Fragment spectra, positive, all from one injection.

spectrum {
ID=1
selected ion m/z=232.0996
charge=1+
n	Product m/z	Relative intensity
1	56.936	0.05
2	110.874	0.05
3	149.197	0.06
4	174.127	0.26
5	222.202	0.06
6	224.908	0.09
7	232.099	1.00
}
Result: Unknown. RT = 5.3 min

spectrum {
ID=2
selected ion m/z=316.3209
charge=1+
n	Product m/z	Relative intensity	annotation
1	57.071	0.24	C4H9+
2	70.066	0.10
3	71.086	0.17	C5H11+
4	85.102	0.10	C6H13+
5	88.076	0.24
6	106.087	0.51
7	316.321	1.00	C19H42NO2+ precursor
}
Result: Ion formula C19H42NO2+; adduct and structure open. Estimated probability 1.00. RT = 5.4 min

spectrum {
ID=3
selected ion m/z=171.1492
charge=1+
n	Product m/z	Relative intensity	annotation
1	55.055	0.10	C4H7+
2	72.045	0.91	C3H6NO+ loss of C6H13N
3	83.086	0.23	C6H11+ loss of C3H8N2O
4	89.071	1.00	C3H9N2O+ loss of C6H10
5	156.094	0.04
6	171.149	0.84	C9H19N2O+ precursor
}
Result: Ion C9H19N2O+, likely [M+H]+ of C9H18N2O; structure open. Estimated probability 0.94. RT = 5.4 min.
Candidates for C9H18N2O [M+H]+, with the chance of each: 3-Cyclohexyl-1,1-dimethylurea, CN(C)C(=O)NC1CCCCC1 (0.38) | not listed (0.62)

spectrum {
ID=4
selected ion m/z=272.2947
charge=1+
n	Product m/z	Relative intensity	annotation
1	57.071	0.63	C4H9+
2	62.061	0.40	C2H8NO+
3	71.086	0.33	C5H11+
4	72.081	0.13	C4H10N+
5	85.102	0.16	C6H13+
6	137.094	0.04
7	224.917	0.09
8	272.294	1.00	C17H38NO+ precursor
}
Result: Ion C17H38NO+, likely [M+H]+ of C17H37NO; structure open. Estimated probability 0.98. RT = 5.4 min.
Candidates for C17H37NO [M+H]+, with the chance of each: CCCCCCCCCCCCCC(C)NCCO (in silico) (0.12) | 2-pentadecoxyethanamine, CCCCCCCCCCCCCCCOCCN (0.10) | not listed (0.78)

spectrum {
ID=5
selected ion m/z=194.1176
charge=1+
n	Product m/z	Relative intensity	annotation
1	58.066	0.29	C3H8N+
2	82.933	0.06
3	121.064	0.07	C8H9O+ loss of C3H7NO
4	135.044	0.79	C8H7O2+ loss of C3H9N
5	149.060	0.12	C9H9O2+ loss of C2H7N
6	194.117	1.00	C11H16NO2+ precursor
}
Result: Ion C11H16NO2+, likely [M+H]+ of C11H15NO2; structure open. Estimated probability 0.92. RT = 5.4 min.
Candidates for C11H15NO2 [M+H]+, with the chance of each: 1,3-Benzodioxolylbutanamine, CCC(N)Cc1ccc2c(c1)OCO2 (0.10) | CNC(C)Cc1cccc(C(=O)O)c1 (in silico) (0.07) | 3-[[ethyl(methyl)amino]methyl]benzoic acid, CCN(C)Cc1cccc(C(=O)O)c1 (0.03) | not listed (0.80)

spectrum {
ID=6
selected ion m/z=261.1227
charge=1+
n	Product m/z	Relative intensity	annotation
1	70.066	0.78	C4H8N+ pyrrolinium (proline/pyrrolidine immonium)
2	98.061	0.32	C5H8NO+
3	107.049	0.28	C7H7O+ hydroxybenzyl
4	113.071	0.05	C5H9N2O+
5	120.081	0.09
6	136.076	1.00	C8H10NO+ tyrosine immonium
7	150.179	0.05
8	154.073	0.08
9	155.081	0.16	C7H11N2O2+
10	188.107	0.05	C12H14NO+ loss of C2H3NO2
11	225.158	0.09
}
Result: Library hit: cyclo(tyrosyl-prolyl); C14H16N2O3; [M+H]+; O=C1C(Cc2ccc(O)cc2)N=C(O)C2CCCN12. (Carboxylic acids and derivatives). RT = 5.4 min

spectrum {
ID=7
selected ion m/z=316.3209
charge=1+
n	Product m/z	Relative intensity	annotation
1	57.071	0.15	C4H9+
2	70.066	0.10
3	71.086	0.11	C5H11+
4	85.102	0.06	C6H13+
5	88.076	0.26
6	106.087	0.45
7	316.321	1.00	C19H42NO2+ precursor
}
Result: Ion formula C19H42NO2+; adduct and structure open. Estimated probability 1.00. RT = 5.5 min

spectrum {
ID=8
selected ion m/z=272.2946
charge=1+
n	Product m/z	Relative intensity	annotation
1	57.071	0.31	C4H9+
2	62.061	0.46	C2H8NO+
3	71.086	0.21	C5H11+
4	85.102	0.12	C6H13+
5	272.294	1.00	C17H38NO+ precursor
}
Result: Ion C17H38NO+, likely [M+H]+ of C17H37NO; structure open. Estimated probability 0.99. RT = 5.5 min.
Candidates for C17H37NO [M+H]+, with the chance of each: CCCCCCCCCCCCCC(C)NCCO (in silico) (0.12) | 2-pentadecoxyethanamine, CCCCCCCCCCCCCCCOCCN (0.10) | not listed (0.78)

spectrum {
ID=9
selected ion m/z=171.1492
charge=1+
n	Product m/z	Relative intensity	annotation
1	55.055	0.10	C4H7+
2	72.045	0.96	C3H6NO+ loss of C6H13N
3	83.086	0.24	C6H11+ loss of C3H8N2O
4	89.071	1.00	C3H9N2O+ loss of C6H10
5	171.149	0.81	C9H19N2O+ precursor
}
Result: Ion C9H19N2O+, likely [M+H]+ of C9H18N2O; structure open. Estimated probability 0.90. RT = 5.5 min.
Candidates for C9H18N2O [M+H]+, with the chance of each: 3-Cyclohexyl-1,1-dimethylurea, CN(C)C(=O)NC1CCCCC1 (0.28) | not listed (0.72)

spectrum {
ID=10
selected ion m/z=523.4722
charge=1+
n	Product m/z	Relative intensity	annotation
1	55.055	0.19	C4H7+
2	57.071	1.00	C4H9+
3	67.055	0.33	C5H7+
4	69.070	0.47	C5H9+
5	71.086	0.71	C5H11+
6	81.070	0.61	C6H9+
7	83.086	0.50	C6H11+
8	85.102	0.37	C6H13+
9	95.086	0.75	C7H11+
10	97.101	0.25	C7H13+
11	109.102	0.40	C8H13+
12	111.117	0.22	C8H15+
13	123.117	0.21	C9H15+
14	137.133	0.11	C10H17+
15	151.148	0.08	C11H19+
16	163.104	0.06
17	224.219	0.11
18	523.472	0.32	C33H63O4+ precursor
}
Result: Ion C33H63O4+, likely [M+H-H2O]+ of C33H64O5; structure open. Estimated probability 0.94. RT = 5.5 min

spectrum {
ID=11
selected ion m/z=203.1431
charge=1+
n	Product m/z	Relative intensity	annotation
1	69.070	0.21	C5H9+
2	81.070	0.29	C6H9+
3	95.049	0.13	C6H7O+
4	95.086	0.14	C7H11+
5	97.065	0.09	C6H9O+
6	105.070	0.13	C8H9+ loss of C6H10O
7	107.086	0.16	C8H11+ loss of C6H8O
8	119.085	0.23	C9H11+ loss of C5H8O
9	121.101	0.10	C9H13+ loss of C5H6O
10	133.101	0.13	C10H13+ loss of C4H6O
11	143.085	0.13	C11H11+ loss of C3H8O
12	145.102	0.11	C11H13+ loss of C3H6O
13	157.101	0.24	C12H13+ loss of C2H6O
14	159.117	0.18	C12H15+ loss of C2H4O
15	170.109	0.11	C13H14+•
16	175.148	0.09	C13H19+ loss of CO
17	185.132	0.18	C14H17+ loss of H2O
18	203.143	1.00	C14H19O+ precursor
}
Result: Ion formula C14H19O+; adduct and structure open. Estimated probability 1.00. RT = 5.5 min

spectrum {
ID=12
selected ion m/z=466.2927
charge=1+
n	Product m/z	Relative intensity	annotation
1	55.055	0.06	C4H7+
2	57.071	0.07	C4H9+
3	62.061	0.25	C2H8NO+
4	67.055	0.07	C5H7+
5	69.070	0.16	C5H9+
6	71.086	0.05	C5H11+
7	81.070	0.15	C6H9+
8	83.086	0.10	C6H11+
9	93.070	0.04	C7H9+
10	95.086	0.10	C7H11+
11	97.101	0.07	C7H13+
12	109.102	0.05	C8H13+
13	121.101	0.08	C9H13+
14	135.117	0.06	C10H15+
15	155.010	0.06	C3H8O5P+
16	220.761	0.12
17	294.279	0.10	C19H36NO+
18	325.273	1.00	C20H37O3+
}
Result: Lipid: LPE 17:1 (C22H44NO7P, [M+H]+). Double-bond position and branching are not determined. RT = 5.6 min

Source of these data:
Source: Escherichia coli
Acquired on: Q Exactive HF
Preparation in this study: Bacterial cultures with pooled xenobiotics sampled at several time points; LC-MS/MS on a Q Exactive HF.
Time: time point 9
Method: Q Exactive HF
Project: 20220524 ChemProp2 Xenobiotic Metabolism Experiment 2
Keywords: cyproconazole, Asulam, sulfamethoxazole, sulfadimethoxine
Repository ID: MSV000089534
